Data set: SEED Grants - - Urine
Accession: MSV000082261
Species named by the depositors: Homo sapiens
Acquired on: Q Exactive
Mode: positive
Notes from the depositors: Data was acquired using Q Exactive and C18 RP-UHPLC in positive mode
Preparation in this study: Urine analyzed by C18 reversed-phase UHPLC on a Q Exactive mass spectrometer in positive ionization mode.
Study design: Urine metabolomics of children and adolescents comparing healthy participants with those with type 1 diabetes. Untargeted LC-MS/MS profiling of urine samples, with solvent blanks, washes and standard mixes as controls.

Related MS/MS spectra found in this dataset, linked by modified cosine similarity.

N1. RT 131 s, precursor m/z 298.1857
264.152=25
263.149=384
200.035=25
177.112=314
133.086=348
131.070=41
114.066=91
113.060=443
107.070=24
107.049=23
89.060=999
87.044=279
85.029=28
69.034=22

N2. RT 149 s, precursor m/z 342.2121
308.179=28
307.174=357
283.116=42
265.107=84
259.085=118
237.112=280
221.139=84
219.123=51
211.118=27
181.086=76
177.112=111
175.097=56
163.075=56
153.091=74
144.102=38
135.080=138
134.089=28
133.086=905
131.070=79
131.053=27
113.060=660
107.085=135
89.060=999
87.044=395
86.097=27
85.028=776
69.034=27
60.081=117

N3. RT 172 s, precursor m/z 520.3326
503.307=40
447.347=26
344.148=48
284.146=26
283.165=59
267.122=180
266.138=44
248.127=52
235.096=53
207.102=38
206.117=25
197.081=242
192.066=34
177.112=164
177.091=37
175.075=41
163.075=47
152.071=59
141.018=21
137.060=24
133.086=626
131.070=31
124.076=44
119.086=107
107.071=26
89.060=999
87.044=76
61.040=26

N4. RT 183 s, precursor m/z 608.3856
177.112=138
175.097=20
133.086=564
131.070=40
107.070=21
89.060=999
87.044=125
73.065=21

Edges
N4 - N1: 310.200 (+C14H30O7)
N4 - N3: 88.053 (+C4H8O2)
N2 - N1: 44.026 (+C2H4O)

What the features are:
N4: Assigned ions: 177.112 C8H17O4+, 133.086 C6H13O3+, 89.060 C4H9O2+, 87.044 C4H7O2+, 73.065 C4H9O+. Tentative: HO-PEG13-OH (C26H54O14, [M+NH4]+), OCCOCCOCCOCCOCCOCCOCCOCCOCCOCCOCCOCCOCCO, or a close isomer.
N1: Ion C12H28NO7+, likely [M+NH4]+ of C12H24O7; structure open. Class: Organooxygen compounds.
N3: Tentative: undecaethylene glycol (C22H46O12, [M+NH4]+), OCCOCCOCCOCCOCCOCCOCCOCCOCCOCCOCCO, or a close isomer. Belongs to Organooxygen compounds.
N2: Ion C14H32NO8+, likely [M+NH4]+ of C14H28O8; structure open.
